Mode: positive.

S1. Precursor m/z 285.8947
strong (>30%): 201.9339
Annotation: No confident match or formula. Retention 10.9 min. Energy setting: 53.

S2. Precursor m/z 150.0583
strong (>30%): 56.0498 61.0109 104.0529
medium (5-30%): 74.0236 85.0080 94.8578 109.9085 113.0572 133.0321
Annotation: Unassigned. Retention 15.5 min. Energy setting: 53.

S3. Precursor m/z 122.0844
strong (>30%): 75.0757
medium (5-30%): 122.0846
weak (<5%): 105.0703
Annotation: No annotation. Retention 11.6 min. Energy setting: 53.

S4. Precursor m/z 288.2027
strong (>30%): 70.0653 [C4H8N+] 86.0967 [C5H12N+] 288.2033 [C12H26N5O3+ precursor]
medium (5-30%): 60.0558 68.9794 69.0700 [C5H9+] 117.8941 175.1191 [C6H15N4O2+]
Annotation: Likely formula C12H25N5O3 ([M+H]+, ion C12H26N5O3+). Retention 15.6 min. Energy setting: 53.

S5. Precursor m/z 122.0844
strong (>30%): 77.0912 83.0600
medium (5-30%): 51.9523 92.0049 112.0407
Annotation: Unknown. Retention 21.0 min. Energy setting: 53.

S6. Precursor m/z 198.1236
strong (>30%): 95.0605 [C5H7N2+]
medium (5-30%): 60.0811 [C3H10N+] 68.0496 [C4H6N+] 154.1341 [C8H16N3+] 198.1231 [C9H16N3O2+ precursor]
Annotation: The ion is C9H16N3O2+. Retention 14.8 min. Energy setting: 53.

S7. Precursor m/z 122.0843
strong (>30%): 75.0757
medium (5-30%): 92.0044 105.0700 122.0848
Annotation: Not annotated. Retention 19.1 min. Energy setting: 53.

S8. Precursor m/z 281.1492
strong (>30%): 55.0546 [C4H7+] 72.0809 [C4H10N+ valine immonium]
medium (5-30%): 57.0575 91.0542 [C7H7+ benzyl/tropylium] 119.0494 [C8H7O+] 136.0758 [C8H10NO+ tyrosine immonium] 182.0809 [C9H12NO3+ (*NC(Cc1ccc(O)cc1)C(=O)O)] 281.1493 [C14H21N2O4+ precursor]
weak (<5%): 95.0496 [C6H7O+ (*c1ccc(O)cc1)]
Annotation: [M+H]+ of Val-Tyr (C14H20N2O4); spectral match. CC(C)C(N)C(=O)NC(Cc1ccc(O)cc1)C(=O)O. Retention 9.4 min. Energy setting: 53.

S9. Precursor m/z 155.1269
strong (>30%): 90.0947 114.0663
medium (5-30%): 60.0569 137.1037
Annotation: No confident match or formula. Retention 17.6 min. Energy setting: 53.

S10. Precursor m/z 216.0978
strong (>30%): 84.0557 [C3H6N3+]
medium (5-30%): 57.0451 [C2H5N2+]
Annotation: Likely formula C8H13N3O4 ([M+H]+, ion C8H14N3O4+). Retention 10.1 min. Energy setting: 53.
Structure candidates for C8H13N3O4 [M+H]+, most likely first: 5-aminoimidazole ribonucleoside, Nc1cncn1C1OC(CO)C(O)C1O (0.10); 2-(hydroxymethyl)-5-(1H-1,2,4-triazin-2-yl)oxolane-3,4-diol, OCC1OC(N2C=NC=CN2)C(O)C1O (0.09); Nc1cn(C2OC(CO)C(O)C2O)cn1 (in silico) (0.04); something else (0.77)

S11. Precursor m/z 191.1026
strong (>30%): 56.0498 [C3H6N+] 61.0110 74.0601 [C3H8NO+]
medium (5-30%): 52.9238 75.0441 [C3H7O2+] 84.0445 [C4H6NO+] 87.0262 102.0548 [C4H8NO2+] 104.0155 104.0529 133.0317 150.0580
Annotation: Likely formula C7H14N2O4 ([M+H]+, ion C7H15N2O4+). Likely class: Carboxylic acids and derivatives. Retention 11.7 min. Energy setting: 53.
Structure candidates for C7H14N2O4 [M+H]+, most likely first: alanyl-threonine, CC(N)C(=O)NC(C(=O)O)C(C)O (0.17); H-thr-ala-oh, CC(NC(=O)C(N)C(C)O)C(=O)O (0.08); something else (0.75)

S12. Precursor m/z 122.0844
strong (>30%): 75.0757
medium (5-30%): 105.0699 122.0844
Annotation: No annotation. Retention 13.1 min. Energy setting: 53.

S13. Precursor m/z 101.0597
strong (>30%): 55.0546 [C4H7+] 59.0495 [C3H7O+] 60.0447 60.0811 101.0601 [C5H9O2+ precursor]
medium (5-30%): 57.0530 59.0607 83.0491 [C5H7O+]
weak (<5%): 56.0496 92.0037
Annotation: Likely formula C5H8O2 ([M+H]+, ion C5H9O2+). Retention 9.6 min. Energy setting: 53.
Structure candidates for C5H8O2 [M+H]+, most likely first: 5-valerolactone, O=C1CCCCO1 (0.38); 4-pentenoic acid, C=CCCC(=O)O (0.12); Gamma-Valerolactone, CC1CCC(=O)O1 (0.07); something else (0.43)

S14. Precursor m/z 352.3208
strong (>30%): 72.0810 [C4H10N+] 352.3205 [C22H42NO2+ precursor]
medium (5-30%): 66.0375 67.0545 [C5H7+] 84.0683 90.0910 [C4H12NO+] 102.9253 110.1414 114.0667 217.1258 217.9335
Annotation: The ion is C22H42NO2+. Retention 22.6 min. Energy setting: 53.

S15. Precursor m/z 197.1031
strong (>30%): 83.0604 [C4H7N2+] 95.0605 [C5H7N2+] 110.0714 [C5H8N3+]
medium (5-30%): 56.0499 [C3H6N+] 60.0568 68.0496 [C4H6N+] 81.0448 [C4H5N2+] 93.0448 [C5H5N2+] 135.9816 150.9690 152.0820 [C7H10N3O+] 179.0923 [C8H11N4O+] 180.0764 [C8H10N3O2+] 197.1042 [C8H13N4O2+ precursor]
Annotation: Likely formula C8H12N4O2 ([M+H]+, ion C8H13N4O2+). Retention 15.1 min. Energy setting: 53.
Structure candidates for C8H12N4O2 [M+H]+, most likely first: 2-acetamido-3-(1H-imidazol-5-yl)propanamide, CC(=O)NC(Cc1cnc[nH]1)C(N)=O (0.43); N-acetyl-2-amino-3-(1H-imidazol-5-yl)propanamide, CC(=O)NC(=O)C(N)Cc1cnc[nH]1 (0.32); something else (0.25)

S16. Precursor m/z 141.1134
strong (>30%): 95.0605 [C5H7N2+] 112.0870 [C5H10N3+] 141.1136 [C6H13N4+ precursor]
medium (5-30%): 58.0655 [C3H8N+] 71.0605 [C3H7N2+] 85.0761 [C4H9N2+] 98.0715 [C4H8N3+] 100.0758
weak (<5%): 54.0341 [C3H4N+] 58.0290 68.0497 [C4H6N+]
Annotation: The ion is C6H13N4+. Retention 10.3 min. Energy setting: 53.

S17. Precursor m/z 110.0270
strong (>30%): 92.0166 [C2H6NOS+] 110.0271 [C2H8NO2S+ precursor]
medium (5-30%): 53.9347 69.0448 78.9066 92.0029 95.8965
Annotation: Likely formula C2H7NO2S ([M+H]+, ion C2H8NO2S+). Retention 11.4 min. Energy setting: 53.
Structure candidates for C2H7NO2S [M+H]+, most likely first: Hypotaurine, NCCS(=O)O (0.21); something else (0.79)

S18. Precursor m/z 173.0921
strong (>30%): 70.0653 [C4H8N+] 86.0965 [C5H12N+]
medium (5-30%): 90.0551 [C3H8NO2+] 132.0770 132.1021 173.0925 [C7H13N2O3+ precursor]
Annotation: Likely formula C7H12N2O3 ([M+H]+, ion C7H13N2O3+). Retention 11.5 min. Energy setting: 53.

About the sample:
Mass spectrometer: Thermo Q Exactive Orbitrap
Sample: run type: pooled QC; material: Duodenum; sample source: Quality Control; treatment group: Quality Control; chromatography: HILIC; Merck SeQuant ZIC-HILIC (150 x 2.1 mm, 5 µm)
Data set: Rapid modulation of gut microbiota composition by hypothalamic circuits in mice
